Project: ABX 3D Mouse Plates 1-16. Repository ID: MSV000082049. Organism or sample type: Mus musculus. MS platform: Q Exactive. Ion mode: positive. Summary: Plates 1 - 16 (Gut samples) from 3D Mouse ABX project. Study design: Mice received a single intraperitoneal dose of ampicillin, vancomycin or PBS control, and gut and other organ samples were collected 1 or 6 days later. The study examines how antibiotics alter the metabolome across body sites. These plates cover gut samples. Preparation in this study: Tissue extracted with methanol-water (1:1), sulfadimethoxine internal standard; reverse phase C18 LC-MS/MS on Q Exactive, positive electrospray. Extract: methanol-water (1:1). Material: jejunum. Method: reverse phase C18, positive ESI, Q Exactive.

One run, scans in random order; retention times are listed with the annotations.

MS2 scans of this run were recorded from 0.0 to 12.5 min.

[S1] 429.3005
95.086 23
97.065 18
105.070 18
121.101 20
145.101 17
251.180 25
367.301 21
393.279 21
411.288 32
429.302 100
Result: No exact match. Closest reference: Gitoxigenin, CC12CCC(O)CC1CCC1C2CCC2(C)C(C3=CC(=O)OC3)C(O)CC12O ([M+H-H2O]+ 373.2373), shifted by +56.0626 (+C4H8). Ion formula C27H41O4+. The link is tentative. RT 5.1 min.
Peak assignments: m/z 429.302 precursor; m/z 411.288 C27H39O3+ (H2O lost); m/z 393.279 C27H37O2+ (2 H2O lost); m/z 251.180 C19H23+ (C8H18O4 lost); m/z 145.101 C11H13+; m/z 121.101 C9H13+; m/z 105.070 C8H9+; m/z 95.086 C7H11+

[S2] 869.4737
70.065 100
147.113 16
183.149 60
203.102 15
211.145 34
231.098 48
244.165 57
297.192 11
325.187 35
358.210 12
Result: Ion C38H65N10O13+, likely [M+H]+ of C38H64N10O13; structure open. (p = 0.92). RT 1.2 min.
Candidates for C38H64N10O13 [M+H]+, with the chance of each: CC(C)CC(NC(=O)C1CCCN1C(=O)C(C)NC(=O)C(CCC(=O)O)NC(=O)C(N)C(C)O)C(=O)NC(CC(N)=O)C(=O)N1CCCC1C(=O)NC(CCCCN)C(=O)O, p=18%; CCC(C)C(NC(=O)C1CCCN1C(=O)C(C)NC(=O)C(CCC(=O)O)NC(=O)C(N)C(C)O)C(=O)NC(CC(N)=O)C(=O)N1CCCC1C(=O)NC(CCCCN)C(=O)O (in silico), p=3%; not listed, p=79%
Peak assignments: m/z 244.165 C11H22N3O3+; m/z 231.098 C9H15N2O5+; m/z 211.145 C11H19N2O2+; m/z 203.102 C8H15N2O4+; m/z 183.149 C10H19N2O+; m/z 147.113 C6H15N2O2+; m/z 70.065 C4H8N+

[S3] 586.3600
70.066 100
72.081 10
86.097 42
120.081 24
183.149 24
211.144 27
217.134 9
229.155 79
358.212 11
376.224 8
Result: Ion C31H48N5O6+, likely [M+H]+ of C31H47N5O6; structure open. (p = 0.99). RT 3.9 min.
Peak assignments: m/z 376.224 C20H30N3O4+; m/z 358.212 C20H28N3O3+; m/z 229.155 C11H21N2O3+; m/z 217.134 C13H17N2O+; m/z 211.144 C11H19N2O2+; m/z 183.149 C10H19N2O+; m/z 120.081 C8H10N+; m/z 86.097 C5H12N+; m/z 72.081 C4H10N+; m/z 70.066 C4H8N+

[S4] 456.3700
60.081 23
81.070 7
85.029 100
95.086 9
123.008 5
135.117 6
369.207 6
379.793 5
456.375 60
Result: acylcarnitine; CAR 19:1;O; C26H49NO5; [M+H]+. RT 5.5 min.
Peak assignments: m/z 135.117 C10H15+; m/z 95.086 C7H11+; m/z 85.029 C4H5O2+; m/z 81.070 C6H9+; m/z 60.081 C3H10N+

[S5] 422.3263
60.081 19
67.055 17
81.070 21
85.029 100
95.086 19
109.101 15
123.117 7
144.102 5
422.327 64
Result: Fragments are those of a acylcarnitine. Mass fits CAR 18:3, C25H43NO4, as [M+H]+. RT 5.9 min.
Peak assignments: m/z 422.327 precursor; m/z 144.102 C7H14NO2+; m/z 123.117 C9H15+; m/z 109.101 C8H13+; m/z 95.086 C7H11+; m/z 85.029 C4H5O2+; m/z 81.070 C6H9+; m/z 67.055 C5H7+; m/z 60.081 C3H10N+

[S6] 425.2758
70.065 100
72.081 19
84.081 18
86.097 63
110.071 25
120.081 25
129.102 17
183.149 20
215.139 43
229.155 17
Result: Ion C21H37N4O5+, likely [M+H]+ of C21H36N4O5; structure open. (p = 0.96). RT 2.6 min.
Candidates for C21H36N4O5 [M+H]+, with the chance of each: CCC(C)C(N)C(=O)N1CCCC1C(=O)N1CCCC1C(=O)NC(C(=O)O)C(C)C (in silico), p=12%; CC(C)CC(N)C(=O)N1CCCC1C(=O)N1CCCC1C(=O)NC(C(=O)O)C(C)C (in silico), p=6%; not listed, p=82%
Peak assignments: m/z 229.155 C11H21N2O3+ (C10H16N2O2 lost); m/z 215.139 C10H19N2O3+; m/z 183.149 C10H19N2O+; m/z 120.081 C8H10N+; m/z 110.071 C5H8N3+; m/z 86.097 C5H12N+; m/z 84.081 C5H10N+; m/z 72.081 C4H10N+; m/z 70.065 C4H8N+

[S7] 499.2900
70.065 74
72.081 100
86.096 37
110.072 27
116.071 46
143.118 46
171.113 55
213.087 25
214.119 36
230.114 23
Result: Ion C22H39N6O7+, likely [M+H]+ of C22H38N6O7; structure open. (p = 0.93). RT 1.4 min.
Candidates for C22H38N6O7 [M+H]+, with the chance of each: CC(C)CC(NC(=O)CN)C(=O)NC(C(=O)NC(CC(N)=O)C(=O)N1CCCC1C(=O)O)C(C)C (in silico), p=11%; not listed, p=89%
Peak assignments: m/z 230.114 C9H16N3O4+; m/z 214.119 C9H16N3O3+; m/z 213.087 C9H13N2O4+; m/z 171.113 C8H15N2O2+; m/z 143.118 C7H15N2O+; m/z 116.071 C5H10NO2+; m/z 110.072 C5H8N3+; m/z 86.096 C5H12N+; m/z 72.081 C4H10N+; m/z 70.065 C4H8N+

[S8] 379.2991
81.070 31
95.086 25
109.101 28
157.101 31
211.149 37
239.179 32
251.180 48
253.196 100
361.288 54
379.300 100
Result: Precursor ion composition C27H39O+; no structure assigned. RT 5.1 min.
Peak assignments: m/z 379.300 precursor; m/z 361.288 C27H37+ (H2O lost); m/z 253.196 C19H25+ (C8H14O lost); m/z 251.180 C19H23+ (C8H16O lost); m/z 239.179 C18H23+ (C9H16O lost); m/z 211.149 C16H19+ (C11H20O lost); m/z 157.101 C12H13+; m/z 109.101 C8H13+; m/z 95.086 C7H11+; m/z 81.070 C6H9+

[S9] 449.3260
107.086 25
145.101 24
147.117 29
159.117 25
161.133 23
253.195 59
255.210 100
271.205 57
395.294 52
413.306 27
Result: Composition C27H45O5+; not identified further. (p = 1.00). RT 4.6 min.
Candidates, with the chance of each: CC(CCC(O)C(C)C1C(O)CC2C3C(O)CC4CC(O)CCC4(C)C3CCC21C)C(=O)O as [M+H-H2O]+, p=17%; CC(CCC(O)C(C)C1CCC2C3C(O)CC4CC(O)CCC4(C)C3CC(O)C12C)C(=O)O as [M+H-H2O]+, p=9%; CC1CCC(C(C)C2CCC3C4C(O)CC5CC(O)CCC5(C)C4CC(O)C23C)OC1=O as [M+H]+, p=3%; CC(CCC(O)C(C)C(=O)O)C1C(O)CC2C3C(O)CC4CC(O)CCC4(C)C3CCC21C as [M+H-H2O]+, p=3%; not listed, p=68%
Peak assignments: m/z 413.306 C27H41O3+ (2 H2O lost); m/z 395.294 C27H39O2+ (3 H2O lost); m/z 271.205 C19H27O+ (C8H18O4 lost); m/z 255.210 C19H27+ (C8H18O5 lost); m/z 161.133 C12H17+; m/z 159.117 C12H15+; m/z 147.117 C11H15+; m/z 145.101 C11H13+; m/z 107.086 C8H11+

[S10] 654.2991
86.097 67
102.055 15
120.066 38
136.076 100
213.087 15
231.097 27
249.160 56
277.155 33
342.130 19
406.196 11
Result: Ion C29H44N5O12+, likely [M+H]+ of C29H43N5O12; structure open. (p = 0.98). RT 1.0 min.
Candidates for C29H43N5O12 [M+H]+, with the chance of each: CC(C)CC(N)C(=O)NC(Cc1ccc(O)cc1)C(=O)NC(CCC(=O)O)C(=O)NC(CCC(=O)O)C(=O)NC(C(=O)O)C(C)O (in silico), p=16%; not listed, p=84%
Peak assignments: m/z 406.196 C20H28N3O6+; m/z 342.130 C14H20N3O7+; m/z 277.155 C15H21N2O3+; m/z 249.160 C14H21N2O2+; m/z 231.097 C9H15N2O5+; m/z 213.087 C9H13N2O4+; m/z 136.076 C8H10NO+; m/z 120.066 C4H10NO3+; m/z 102.055 C4H8NO2+; m/z 86.097 C5H12N+

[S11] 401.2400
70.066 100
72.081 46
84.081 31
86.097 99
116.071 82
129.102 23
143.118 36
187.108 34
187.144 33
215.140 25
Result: Ion C18H33N4O6+, likely [M+H]+ of C18H32N4O6; structure open. (p = 0.92). RT 1.4 min.
Peak assignments: m/z 215.140 C10H19N2O3+ (C8H14N2O3 lost); m/z 187.144 C9H19N2O2+; m/z 187.108 C8H15N2O3+; m/z 143.118 C7H15N2O+; m/z 116.071 C5H10NO2+; m/z 86.097 C5H12N+; m/z 84.081 C5H10N+; m/z 72.081 C4H10N+; m/z 70.066 C4H8N+

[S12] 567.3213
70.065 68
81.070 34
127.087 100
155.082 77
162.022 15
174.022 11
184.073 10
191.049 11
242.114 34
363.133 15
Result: Ion C28H47N4O6S+, likely [M+H]+ of C28H46N4O6S; structure open. (p = 0.92). RT 5.1 min.
Candidates for C28H46N4O6S [M+H]+, with the chance of each: CC(C)=CCCC(C)=CCCC(C)=CCSCC(NC(=O)C(CO)NC(=O)C1CCCN1C(=O)CN)C(=O)O (in silico), p=18%; not listed, p=82%
Peak assignments: m/z 363.133 C13H23N4O6S+; m/z 242.114 C10H16N3O4+; m/z 184.073 C9H12O4+•; m/z 174.022 C6H8NO3S+; m/z 162.022 C5H8NO3S+; m/z 155.082 C7H11N2O2+; m/z 127.087 C6H11N2O+; m/z 81.070 C6H9+; m/z 70.065 C4H8N+

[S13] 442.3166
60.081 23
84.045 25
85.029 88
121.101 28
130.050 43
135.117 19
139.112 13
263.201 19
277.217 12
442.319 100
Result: acylcarnitine; CAR 17:2;O2; C24H43NO6; [M+H]+. Only the carbons, unsaturation and extra oxygens of the chain are known. RT 4.9 min.
Peak assignments: m/z 442.319 precursor; m/z 277.217 C18H29O2+ (C6H15NO4 lost); m/z 263.201 C17H27O2+ (C7H17NO4 lost); m/z 139.112 C9H15O+; m/z 135.117 C10H15+; m/z 130.050 C5H8NO3+; m/z 121.101 C9H13+; m/z 85.029 C4H5O2+; m/z 84.045 C4H6NO+; m/z 60.081 C3H10N+

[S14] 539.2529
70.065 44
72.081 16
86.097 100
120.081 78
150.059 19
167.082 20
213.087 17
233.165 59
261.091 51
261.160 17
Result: Ion C25H39N4O7S+, likely [M+H]+ of C25H38N4O7S; structure open. (p = 0.99). RT 3.1 min.
Candidates for C25H38N4O7S [M+H]+, with the chance of each: CSCCC(NC(=O)C(CCC(=O)O)NC(=O)C(CC(C)C)NC(=O)C(N)Cc1ccccc1)C(=O)O (in silico), p=13%; CCC(C)C(NC(=O)C(N)Cc1ccccc1)C(=O)NC(CCC(=O)O)C(=O)NC(CCSC)C(=O)O (in silico), p=6%; not listed, p=81%
Peak assignments: m/z 261.160 C15H21N2O2+; m/z 233.165 C14H21N2O+; m/z 213.087 C9H13N2O4+; m/z 167.082 C8H11N2O2+; m/z 150.059 C5H12NO2S+; m/z 120.081 C8H10N+; m/z 86.097 C5H12N+; m/z 72.081 C4H10N+; m/z 70.065 C4H8N+

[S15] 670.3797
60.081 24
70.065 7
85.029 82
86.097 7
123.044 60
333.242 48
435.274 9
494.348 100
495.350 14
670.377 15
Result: Ion C34H56NO12+, likely [M+H]+ of C34H55NO12; structure open. Likely class: Fatty Acyls. (p = 0.93). RT 4.7 min.
Candidates for C34H55NO12 [M+H]+, with the chance of each: C[N+](C)(C)CC(CC(=O)[O-])OC(=O)CCCCCCCCCCCCCCc1cc(O)cc(OC2OC(C(=O)O)C(O)C(O)C2O)c1 (in silico), p=22%; not listed, p=78%
Peak assignments: m/z 670.377 precursor; m/z 494.348 C28H48NO6+ (C6H8O6 lost); m/z 435.274 C25H39O6+; m/z 333.242 C21H33O3+; m/z 123.044 C7H7O2+; m/z 86.097 C5H12N+; m/z 85.029 C4H5O2+; m/z 70.065 C4H8N+; m/z 60.081 C3H10N+

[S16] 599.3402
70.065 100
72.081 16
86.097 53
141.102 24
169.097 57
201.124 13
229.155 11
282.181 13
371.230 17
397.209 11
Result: Ion C27H47N6O9+, likely [M+H]+ of C27H46N6O9; structure open. (p = 0.94). RT 2.9 min.
Peak assignments: m/z 397.209 C18H29N4O6+; m/z 371.230 C17H31N4O5+; m/z 282.181 C14H24N3O3+; m/z 229.155 C11H21N2O3+; m/z 201.124 C9H17N2O3+; m/z 169.097 C8H13N2O2+; m/z 141.102 C7H13N2O+; m/z 86.097 C5H12N+; m/z 72.081 C4H10N+; m/z 70.065 C4H8N+

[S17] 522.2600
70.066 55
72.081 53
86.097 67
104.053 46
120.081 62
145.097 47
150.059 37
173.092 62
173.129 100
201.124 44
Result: Ion C21H40N5O8S+, likely [M+H]+ of C21H39N5O8S; structure open. (p = 0.95). RT 1.8 min.
Peak assignments: m/z 201.124 C9H17N2O3+; m/z 173.129 C8H17N2O2+; m/z 173.092 C7H13N2O3+; m/z 150.059 C5H12NO2S+; m/z 145.097 C6H13N2O2+; m/z 120.081 C8H10N+; m/z 104.053 C4H10NS+; m/z 86.097 C5H12N+; m/z 72.081 C4H10N+; m/z 70.066 C4H8N+

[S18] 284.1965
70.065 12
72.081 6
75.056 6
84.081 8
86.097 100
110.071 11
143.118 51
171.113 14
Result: Composition C14H26N3O3+; not identified further. This ion alone may not settle the call. (p = 0.96). RT 2.3 min.
Peak assignments: m/z 171.113 C8H15N2O2+ (C6H11NO lost); m/z 143.118 C7H15N2O+ (C7H11NO2 lost); m/z 110.071 C5H8N3+ (C9H18O3 lost); m/z 86.097 C5H12N+ (C9H14N2O3 lost); m/z 84.081 C5H10N+; m/z 75.056 C2H7N2O+; m/z 72.081 C4H10N+; m/z 70.065 C4H8N+

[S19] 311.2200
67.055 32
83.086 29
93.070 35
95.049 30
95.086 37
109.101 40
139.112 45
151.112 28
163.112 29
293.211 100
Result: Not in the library, but it fragments like FA 18:3;O offset by +15.9949 = +O. That gives C18H30O4 ([M+H]+). The formula is firmer than the structure. RT 4.3 min.
Peak assignments: m/z 293.211 C18H29O3+ (H2O lost); m/z 163.112 C11H15O+ (C7H16O3 lost); m/z 151.112 C10H15O+ (C8H16O3 lost); m/z 139.112 C9H15O+ (C9H16O3 lost); m/z 109.101 C8H13+; m/z 95.086 C7H11+; m/z 95.049 C6H7O+; m/z 93.070 C7H9+; m/z 83.086 C6H11+; m/z 67.055 C5H7+

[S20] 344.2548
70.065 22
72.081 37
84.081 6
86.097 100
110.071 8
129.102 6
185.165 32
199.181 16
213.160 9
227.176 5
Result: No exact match. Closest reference: H-Leu-Ile-OH, CCC(C)C(NC(=O)C(N)CC(C)C)C(=O)O ([M+H]+ 245.1860), shifted by +99.0684 (+C5H9NO). Formula C17H33N3O4, [M+H]+. Treat the relationship as a lead only. RT 2.7 min.
Peak assignments: m/z 199.181 C11H23N2O+ (C6H11NO3 lost); m/z 185.165 C10H21N2O+ (C7H13NO3 lost); m/z 86.097 C5H12N+; m/z 84.081 C5H10N+; m/z 72.081 C4H10N+; m/z 70.065 C4H8N+

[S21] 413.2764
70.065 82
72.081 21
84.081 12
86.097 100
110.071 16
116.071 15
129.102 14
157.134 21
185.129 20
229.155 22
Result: Ion C20H37N4O5+, likely [M+H]+ of C20H36N4O5; structure open. (p = 0.96). RT 3.0 min.
Peak assignments: m/z 229.155 C11H21N2O3+ (C9H16N2O2 lost); m/z 185.129 C9H17N2O2+; m/z 157.134 C8H17N2O+; m/z 116.071 C5H10NO2+; m/z 110.071 C5H8N3+; m/z 86.097 C5H12N+; m/z 84.081 C5H10N+; m/z 72.081 C4H10N+; m/z 70.065 C4H8N+

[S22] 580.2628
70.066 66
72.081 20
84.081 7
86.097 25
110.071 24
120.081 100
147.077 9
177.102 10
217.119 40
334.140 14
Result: Ion C26H38N5O10+, likely [M+H]+ of C26H37N5O10; structure open. (p = 0.92). RT 2.4 min.
Candidates for C26H37N5O10 [M+H]+, with the chance of each: CC(N)C(=O)NC(CC(=O)O)C(=O)NC(Cc1ccccc1)C(=O)NC(C(=O)NC(CCC(=O)O)C(=O)O)C(C)C (in silico), p=16%; not listed, p=84%
Peak assignments: m/z 334.140 C16H20N3O5+; m/z 217.119 C9H17N2O4+; m/z 177.102 C10H13N2O+; m/z 147.077 C5H11N2O3+; m/z 120.081 C8H10N+; m/z 110.071 C5H8N3+; m/z 86.097 C5H12N+; m/z 84.081 C5H10N+; m/z 72.081 C4H10N+; m/z 70.066 C4H8N+

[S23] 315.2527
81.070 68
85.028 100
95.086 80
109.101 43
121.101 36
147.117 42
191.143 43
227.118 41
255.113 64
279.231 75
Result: Composition C18H35O4+; not identified further. (p = 1.00). RT 4.3 min.
Peak assignments: m/z 279.231 C18H31O2+ (2 H2O lost); m/z 147.117 C11H15+ (C7H20O4 lost); m/z 121.101 C9H13+ (C9H22O4 lost); m/z 109.101 C8H13+; m/z 95.086 C7H11+; m/z 85.028 C4H5O2+; m/z 81.070 C6H9+

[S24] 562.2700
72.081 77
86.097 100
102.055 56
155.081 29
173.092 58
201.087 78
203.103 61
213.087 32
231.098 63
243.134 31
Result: Ion C23H40N5O11+, likely [M+H]+ of C23H39N5O11; structure open. (p = 0.96). RT 1.6 min.
Peak assignments: m/z 243.134 C11H19N2O4+; m/z 231.098 C9H15N2O5+; m/z 213.087 C9H13N2O4+; m/z 203.103 C8H15N2O4+; m/z 201.087 C8H13N2O4+; m/z 173.092 C7H13N2O3+; m/z 155.081 C7H11N2O2+; m/z 102.055 C4H8NO2+; m/z 86.097 C5H12N+; m/z 72.081 C4H10N+

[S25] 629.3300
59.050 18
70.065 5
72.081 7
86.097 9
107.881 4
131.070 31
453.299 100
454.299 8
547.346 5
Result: Ion C33H50NaO10+, likely [M+Na]+ of C33H50O10; structure open. (p = 0.92). RT 5.3 min.
Candidates for C33H50O10 [M+Na]+, with the chance of each: C=C1CCC(O)CC1=CC=C1CCCC2(C)C1CCC2C(C)CC(OC1OC(C(=O)O)C(O)C(O)C1O)C(=O)C(C)(C)O, p=18%; not listed, p=82%
Peak assignments: m/z 453.299 C27H42NaO4+ (C6H8O6 lost); m/z 131.070 C6H11O3+; m/z 59.050 C3H7O+

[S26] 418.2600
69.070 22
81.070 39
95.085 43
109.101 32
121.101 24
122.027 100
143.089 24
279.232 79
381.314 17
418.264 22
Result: Ion C21H40NO5S+, likely [M+H]+ of C21H39NO5S; structure open. (p = 0.91). RT 4.8 min.
Candidates for C21H39NO5S [M+H]+, with the chance of each: CCCCCCCC(CC(=O)CCCCCCCC(=O)O)SCC(N)C(=O)O (in silico), p=12%; CCCCCCCCCCCCC=CC(SCC(N)C(=O)O)C(O)CC(=O)O, p=4%; not listed, p=84%
Peak assignments: m/z 418.264 precursor; m/z 279.232 C18H31O2+ (C3H9NO3S lost); m/z 143.089 C8H15S+; m/z 122.027 C3H8NO2S+; m/z 121.101 C9H13+; m/z 109.101 C8H13+; m/z 95.085 C7H11+; m/z 81.070 C6H9+; m/z 69.070 C5H9+

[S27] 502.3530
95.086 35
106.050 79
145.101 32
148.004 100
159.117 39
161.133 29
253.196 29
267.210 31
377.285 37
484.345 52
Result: Composition C30H48NO5+; not identified further. (p = 0.99). RT 4.6 min.
Peak assignments: m/z 484.345 C30H46NO4+ (H2O lost); m/z 377.285 C27H37O+ (C3H11NO4 lost); m/z 267.210 C20H27+; m/z 253.196 C19H25+; m/z 161.133 C12H17+; m/z 159.117 C12H15+; m/z 145.101 C11H13+; m/z 106.050 C3H8NO3+; m/z 95.086 C7H11+

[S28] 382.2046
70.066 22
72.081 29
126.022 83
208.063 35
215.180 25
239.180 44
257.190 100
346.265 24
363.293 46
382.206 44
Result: Composition C20H32NO4S+; not identified further. (p = 0.95). RT 4.5 min.
Peak assignments: m/z 382.206 precursor; m/z 257.190 C18H25O+ (C2H7NO3S lost); m/z 239.180 C18H23+ (C2H9NO4S lost); m/z 215.180 C16H23+ (C4H9NO4S lost); m/z 208.063 C7H14NO4S+ (C13H18 lost); m/z 126.022 C2H8NO3S+; m/z 72.081 C4H10N+; m/z 70.066 C4H8N+

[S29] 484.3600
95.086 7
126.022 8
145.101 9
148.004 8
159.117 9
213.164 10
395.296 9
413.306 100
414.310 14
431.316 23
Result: Ion C27H50NO6+, likely [M+NH4]+ of C27H46O6; structure open. (p = 0.93). RT 5.0 min.
Candidates for C27H46O6 [M+NH4]+, with the chance of each: CC(CCC(O)C(C)C(=O)O)C1CCC2C3C(O)CC4CC(O)CCC4(C)C3CC(O)C12C, p=13%; CC(CCCC(C)(O)C(=O)O)C1CCC2C3C(O)CC4CC(O)CCC4(C)C3CC(O)C12C, p=11%; CC(CCC(O)C(C)C(=O)O)C1C(O)CC2C3C(O)CC4CC(O)CCC4(C)C3CCC21C, p=3%; not listed, p=73%
Peak assignments: m/z 431.316 C27H43O4+ (2 H2O + NH3 lost); m/z 413.306 C27H41O3+ (H9NO3 lost); m/z 395.296 C27H39O2+ (H11NO4 lost); m/z 213.164 C16H21+; m/z 159.117 C12H15+; m/z 145.101 C11H13+; m/z 95.086 C7H11+

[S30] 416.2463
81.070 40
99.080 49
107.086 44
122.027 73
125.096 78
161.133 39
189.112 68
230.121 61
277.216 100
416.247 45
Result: Best ion formula, uncertain: C21H38NO5S+. (p = 0.71). RT 4.4 min.
Candidates for C21H37NO5S [M+H]+, with the chance of each: CCCCCC=CC(CC(=O)CCCCCCCC(=O)O)SCC(N)C(=O)O (in silico), p=15%; not listed, p=85%
Peak assignments: m/z 416.247 precursor; m/z 277.216 C18H29O2+ (C3H9NO3S lost); m/z 230.121 C11H20NO2S+ (C10H18O3 lost); m/z 189.112 C9H17O4+; m/z 161.133 C12H17+; m/z 125.096 C8H13O+; m/z 122.027 C3H8NO2S+; m/z 107.086 C8H11+; m/z 99.080 C6H11O+; m/z 81.070 C6H9+

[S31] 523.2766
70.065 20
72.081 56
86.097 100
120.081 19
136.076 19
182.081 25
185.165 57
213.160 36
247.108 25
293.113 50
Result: Ion C25H39N4O8+, likely [M+H]+ of C25H38N4O8; structure open. Likely class: Polypeptides. (p = 0.99). RT 2.5 min.
Candidates for C25H38N4O8 [M+H]+, with the chance of each: CC(C)CC(NC(=O)C(N)C(C)C)C(=O)NC(CCC(=O)O)C(=O)NC(Cc1ccc(O)cc1)C(=O)O (in silico), p=15%; not listed, p=85%
Peak assignments: m/z 293.113 C14H17N2O5+; m/z 247.108 C13H15N2O3+; m/z 213.160 C11H21N2O2+; m/z 185.165 C10H21N2O+; m/z 182.081 C9H12NO3+; m/z 136.076 C8H10NO+; m/z 120.081 C8H10N+; m/z 86.097 C5H12N+; m/z 72.081 C4H10N+; m/z 70.065 C4H8N+

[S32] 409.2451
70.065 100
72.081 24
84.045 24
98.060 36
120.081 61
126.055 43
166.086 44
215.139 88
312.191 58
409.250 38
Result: Ion C20H33N4O5+, likely [M+H]+ of C20H32N4O5; structure open. (p = 0.95). RT 1.1 min.
Candidates for C20H32N4O5 [M+H]+, with the chance of each: CC(C)C(NC(=O)C1CCCN1C(=O)C1CCCN1C(=O)C1CCCN1)C(=O)O (in silico), p=22%; not listed, p=78%
Peak assignments: m/z 409.250 precursor; m/z 312.191 C15H26N3O4+ (C5H7NO lost); m/z 215.139 C10H19N2O3+ (C10H14N2O2 lost); m/z 166.086 C9H12NO2+; m/z 126.055 C6H8NO2+; m/z 120.081 C8H10N+; m/z 98.060 C5H8NO+; m/z 84.045 C4H6NO+; m/z 72.081 C4H10N+; m/z 70.065 C4H8N+

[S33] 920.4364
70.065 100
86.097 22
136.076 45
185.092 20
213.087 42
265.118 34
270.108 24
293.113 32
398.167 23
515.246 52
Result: Ion C41H62N9O15+, likely [M+H]+ of C41H61N9O15; structure open. Likely class: Polypeptides. (p = 0.90). RT 2.9 min.
Peak assignments: m/z 293.113 C14H17N2O5+; m/z 265.118 C13H17N2O4+; m/z 213.087 C9H13N2O4+; m/z 185.092 C8H13N2O3+; m/z 136.076 C8H10NO+; m/z 86.097 C5H12N+; m/z 70.065 C4H8N+

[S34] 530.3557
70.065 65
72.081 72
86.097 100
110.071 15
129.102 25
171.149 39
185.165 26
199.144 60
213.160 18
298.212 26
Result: Ion C25H48N5O7+, likely [M+H]+ of C25H47N5O7; structure open. (p = 0.94). RT 2.6 min.
Peak assignments: m/z 298.212 C15H28N3O3+; m/z 213.160 C11H21N2O2+; m/z 199.144 C10H19N2O2+; m/z 185.165 C10H21N2O+; m/z 171.149 C9H19N2O+; m/z 110.071 C5H8N3+; m/z 86.097 C5H12N+; m/z 72.081 C4H10N+; m/z 70.065 C4H8N+

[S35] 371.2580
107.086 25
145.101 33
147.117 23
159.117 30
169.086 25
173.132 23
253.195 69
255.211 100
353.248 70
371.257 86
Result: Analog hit: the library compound | CC(C(O)CC(=O)O)C1CCC2C3C(O)CC4CC(O)CCC4(C)C3CCC12C | [M+H-2H2O]+ | delta -2.0157 | -H2. Ion formula C24H35O3+. The formula is firmer than the structure. RT 4.2 min.
Peak assignments: m/z 371.257 precursor; m/z 353.248 C24H33O2+ (H2O lost); m/z 255.211 C19H27+ (C5H8O3 lost); m/z 253.195 C19H25+ (C5H10O3 lost); m/z 173.132 C13H17+ (C11H18O3 lost); m/z 169.086 C9H13O3+; m/z 159.117 C12H15+; m/z 147.117 C11H15+; m/z 145.101 C11H13+; m/z 107.086 C8H11+

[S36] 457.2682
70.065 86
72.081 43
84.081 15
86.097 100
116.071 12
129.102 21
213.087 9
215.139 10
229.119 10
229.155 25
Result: Ion C21H37N4O7+, likely [M+H]+ of C21H36N4O7; structure open. (p = 0.97). RT 2.7 min.
Peak assignments: m/z 229.155 C11H21N2O3+; m/z 229.119 C10H17N2O4+; m/z 215.139 C10H19N2O3+; m/z 213.087 C9H13N2O4+; m/z 116.071 C5H10NO2+; m/z 86.097 C5H12N+; m/z 84.081 C5H10N+; m/z 72.081 C4H10N+; m/z 70.065 C4H8N+

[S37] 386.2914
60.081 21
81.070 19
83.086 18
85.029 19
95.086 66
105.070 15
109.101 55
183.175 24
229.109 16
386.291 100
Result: Composition C21H40NO5+; not identified further. (p = 1.00). RT 5.0 min.
Peak assignments: m/z 386.291 precursor; m/z 183.175 C12H23O+; m/z 109.101 C8H13+; m/z 105.070 C8H9+; m/z 95.086 C7H11+; m/z 85.029 C4H5O2+; m/z 83.086 C6H11+; m/z 81.070 C6H9+; m/z 60.081 C3H10N+
